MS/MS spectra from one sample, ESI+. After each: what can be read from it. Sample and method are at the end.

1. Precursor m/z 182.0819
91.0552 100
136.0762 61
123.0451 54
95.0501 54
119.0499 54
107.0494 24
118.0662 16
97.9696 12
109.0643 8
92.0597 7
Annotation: The precursor loses CH2O2 (formic acid (or H2O + CO)) to 136.0762, C2H5NO2 (glycine) to 107.0494. Characteristic ions: 136.0762 tyrosine immonium, 107.0494 hydroxybenzyl, 91.0552 benzyl/tropylium. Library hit: Tyrosine; C9H11NO3; [M+H]+; NC(Cc1ccc(O)cc1)C(=O)O. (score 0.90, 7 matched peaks). Observed at 0.3 min.

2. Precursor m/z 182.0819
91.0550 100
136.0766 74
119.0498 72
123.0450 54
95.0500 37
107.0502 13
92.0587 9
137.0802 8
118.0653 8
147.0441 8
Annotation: Fragments: 136.0766 C8H10NO+, 123.0450 C7H7O2+, 119.0498 C8H7O+, 107.0502 C7H7O+, 95.0500 C6H7O+, 91.0550 C7H7+. C9H11NO3, seen as [M+H]+. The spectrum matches Tyrosine, NC(Cc1ccc(O)cc1)C(=O)O (MSI level 2). Observed at 0.3 min.

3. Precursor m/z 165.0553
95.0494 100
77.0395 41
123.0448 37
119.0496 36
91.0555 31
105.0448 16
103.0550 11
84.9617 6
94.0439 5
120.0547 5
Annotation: Ion formula C9H9O3+; adduct and structure open. (p = 1.00). Observed at 0.3 min.

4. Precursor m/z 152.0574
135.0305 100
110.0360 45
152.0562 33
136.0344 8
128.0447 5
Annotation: Fragment formulas: 135.0305 C5H3N4O+, 110.0360 C4H4N3O+. Ion formula C5H6N5O+; adduct and structure open. Class: Imidazopyrimidines. (p = 1.00). Observed at 0.4 min.

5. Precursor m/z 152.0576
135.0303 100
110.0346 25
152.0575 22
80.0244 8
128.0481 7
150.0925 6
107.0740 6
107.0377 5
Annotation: Fragments: 135.0303 C5H3N4O+, 110.0346 C4H4N3O+, 80.0244 C3H2N3+. Ion formula C5H6N5O+; adduct and structure open. (p = 0.96). Observed at 0.5 min.

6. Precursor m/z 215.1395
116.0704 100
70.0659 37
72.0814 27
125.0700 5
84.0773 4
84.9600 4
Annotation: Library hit: Valylproline; C10H18N2O3; [M+H]+; CC(C)C(N)C(=O)N1CCCC1C(=O)O. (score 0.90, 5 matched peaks). Observed at 0.5 min.

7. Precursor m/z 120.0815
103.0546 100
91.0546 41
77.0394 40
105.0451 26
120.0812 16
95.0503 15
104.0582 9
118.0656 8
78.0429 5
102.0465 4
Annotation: Fragments: 103.0546 C8H7+, 91.0546 C7H7+, 77.0394 C6H5+. Ion formula C8H10N+; adduct and structure open. Possibly formed in the source. (p = 1.00). Observed at 0.6 min.

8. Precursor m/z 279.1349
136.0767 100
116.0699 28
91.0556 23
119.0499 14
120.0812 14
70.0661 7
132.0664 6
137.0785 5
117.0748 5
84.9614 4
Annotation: Diagnostic: 136.0767 tyrosine immonium. C14H18N2O4, [M+H]+: tyrosyl-proline or an isomer (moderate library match). NC(Cc1ccc(O)cc1)C(=O)N1CCCC1C(=O)O. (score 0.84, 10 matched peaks). Observed at 1.1 min.

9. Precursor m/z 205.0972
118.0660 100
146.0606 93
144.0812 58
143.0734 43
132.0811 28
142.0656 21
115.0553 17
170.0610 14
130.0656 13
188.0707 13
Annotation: Fragment formulas: 146.0606 C9H8NO+, 144.0812 C10H10N+, 132.0811 C9H10N+, 118.0660 C8H8N+. Putatively Tryptophan (C11H12N2O2, [M+H]+): NC(Cc1c[nH]c2ccccc12)C(=O)O. Observed at 1.3 min.

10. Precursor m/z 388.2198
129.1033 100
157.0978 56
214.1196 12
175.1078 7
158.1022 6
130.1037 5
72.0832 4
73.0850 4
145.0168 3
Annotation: Fragment formulas: 214.1196 C9H16N3O3+, 175.1078 C7H15N2O3+, 157.0978 C7H13N2O2+, 129.1033 C6H13N2O+. Ion C16H30N5O6+, likely [M+H]+ of C16H29N5O6; structure open. Class: Polypeptides. (p = 0.93). Observed at 1.5 min.

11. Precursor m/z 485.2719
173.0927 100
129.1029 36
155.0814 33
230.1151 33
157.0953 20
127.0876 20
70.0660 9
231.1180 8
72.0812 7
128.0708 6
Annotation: Main product ions: 173.0927 C7H13N2O3+, 129.1029 C6H13N2O+. Ion C21H37N6O7+, likely [M+H]+ of C21H36N6O7; structure open. (p = 0.95). Observed at 2.6 min.
Possible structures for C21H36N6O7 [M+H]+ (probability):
  11% CC(C)C(NC(=O)CN)C(=O)NC(C(=O)NCC(=O)N1CCCC1C(=O)NCC(=O)O)C(C)C (in silico)
  89% not listed

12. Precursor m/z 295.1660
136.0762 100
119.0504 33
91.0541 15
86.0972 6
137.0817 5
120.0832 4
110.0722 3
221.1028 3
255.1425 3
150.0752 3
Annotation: [M+H]+ of C15H22N2O4: H-Tyr-Leu-OH, CC(C)CC(NC(=O)C(N)Cc1ccc(O)cc1)C(=O)O, or an isomer much like it. Class: Carboxylic acids and derivatives. (p = 0.95). Observed at 2.7 min.
Possible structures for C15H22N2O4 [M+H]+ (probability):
  40% H-Tyr-Leu-OH, CC(C)CC(NC(=O)C(N)Cc1ccc(O)cc1)C(=O)O
  9% H-Tyr-Ile-OH, CCC(C)C(NC(=O)C(N)Cc1ccc(O)cc1)C(=O)O
  51% not listed

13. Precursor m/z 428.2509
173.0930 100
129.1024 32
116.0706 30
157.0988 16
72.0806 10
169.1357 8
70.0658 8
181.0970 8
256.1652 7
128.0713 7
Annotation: Fragment formulas: 173.0930 C7H13N2O3+, 129.1024 C6H13N2O+, 116.0706 C5H10NO2+. Ion C19H34N5O6+, likely [M+H]+ of C19H33N5O6; structure open. (p = 0.94). Observed at 2.7 min.

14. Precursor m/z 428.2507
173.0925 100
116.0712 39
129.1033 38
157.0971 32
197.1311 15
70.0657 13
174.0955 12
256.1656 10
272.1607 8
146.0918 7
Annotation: Main product ions: 173.0925 C7H13N2O3+, 157.0971 C7H13N2O2+, 129.1033 C6H13N2O+, 116.0712 C5H10NO2+. Ion C19H34N5O6+, likely [M+H]+ of C19H33N5O6; structure open. (p = 0.95). Observed at 2.7 min.
Possible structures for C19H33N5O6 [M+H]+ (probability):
  17% CC(C)C(NC(=O)CN)C(=O)NC(C(=O)NCC(=O)N1CCCC1C(=O)O)C(C)C (in silico)
  5% CC(C)C(N)C(=O)NCC(=O)NC(C(=O)NCC(=O)N1CCCC1C(=O)O)C(C)C (in silico)
  78% not listed

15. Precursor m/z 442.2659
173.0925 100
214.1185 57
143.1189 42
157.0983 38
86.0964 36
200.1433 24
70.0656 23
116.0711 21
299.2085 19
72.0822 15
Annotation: Peaks explained: 214.1185 C9H16N3O3+, 200.1433 C14H18N+, 173.0925 C7H13N2O3+, 157.0983 C7H13N2O2+, 143.1189 C7H15N2O+, 86.0964 C5H12N+. Ion C20H36N5O6+, likely [M+H]+ of C20H35N5O6; structure open. (p = 0.95). Observed at 3.1 min.

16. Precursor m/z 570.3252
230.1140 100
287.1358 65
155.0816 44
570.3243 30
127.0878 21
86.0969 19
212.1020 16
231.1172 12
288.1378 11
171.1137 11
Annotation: Peaks explained: 287.1358 C11H19N4O5+, 230.1140 C9H16N3O4+, 171.1137 C8H15N2O2+, 155.0816 C7H11N2O2+, 127.0878 C6H11N2O+, 86.0969 C5H12N+. Ion C25H44N7O8+, likely [M+H]+ of C25H43N7O8; structure open. (p = 0.90). Observed at 3.1 min.

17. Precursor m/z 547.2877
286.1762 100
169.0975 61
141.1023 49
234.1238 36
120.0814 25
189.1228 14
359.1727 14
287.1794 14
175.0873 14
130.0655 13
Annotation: Main product ions: 359.1727 C18H23N4O4+, 234.1238 C12H16N3O2+, 175.0873 C10H11N2O+, 169.0975 C8H13N2O2+, 141.1023 C7H13N2O+, 120.0814 C8H10N+. Ion C26H39N6O7+, likely [M+H]+ of C26H38N6O7; structure open. (p = 0.98). Observed at 3.4 min.
Possible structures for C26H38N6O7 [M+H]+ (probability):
  23% CC(NC(=O)C1CCCN1C(=O)C(Cc1ccccc1)NC(=O)C(N)CC(N)=O)C(=O)NC(C(=O)O)C(C)C (in silico)
  77% not listed

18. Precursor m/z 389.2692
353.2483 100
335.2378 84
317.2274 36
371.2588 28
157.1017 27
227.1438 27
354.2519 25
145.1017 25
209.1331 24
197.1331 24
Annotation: Main product ions: 371.2588 C24H35O3+, 353.2483 C24H33O2+, 335.2378 C24H31O+, 317.2274 C24H29+. Ion formula C24H37O4+; adduct and structure open. (p = 1.00). Observed at 5.0 min.

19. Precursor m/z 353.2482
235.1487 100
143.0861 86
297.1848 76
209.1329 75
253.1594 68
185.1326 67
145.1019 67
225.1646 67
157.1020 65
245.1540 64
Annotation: Main product ions: 297.1848 C20H25O2+, 253.1594 C18H21O+, 235.1487 C18H19+, 209.1329 C16H17+, 185.1326 C14H17+, 143.0861 C11H11+. Ion formula C24H33O2+; adduct and structure open. Possibly formed in the source. (p = 1.00). Observed at 5.0 min.

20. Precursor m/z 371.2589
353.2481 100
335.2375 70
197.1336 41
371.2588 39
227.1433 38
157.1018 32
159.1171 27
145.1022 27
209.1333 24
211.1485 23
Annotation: Fragment formulas: 353.2481 C24H33O2+, 335.2375 C24H31O+, 197.1336 C15H17+. Ion formula C24H35O3+; adduct and structure open. Class: Steroids and steroid derivatives. Possibly formed in the source. (p = 1.00). Observed at 5.0 min.

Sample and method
Organism: Acinonyx jubatus
Mass spectrometer: maXis
Study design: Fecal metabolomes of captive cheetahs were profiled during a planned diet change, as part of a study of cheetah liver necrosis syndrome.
Sample: method: C18 UHPLC, maXis Q-TOF, positive mode; extract: 50% methanol; material: feces; treatment: diet transition phase 2
Data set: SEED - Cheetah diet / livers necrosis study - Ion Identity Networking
Tags: cheetah, liver, diet, food, fecal
Repository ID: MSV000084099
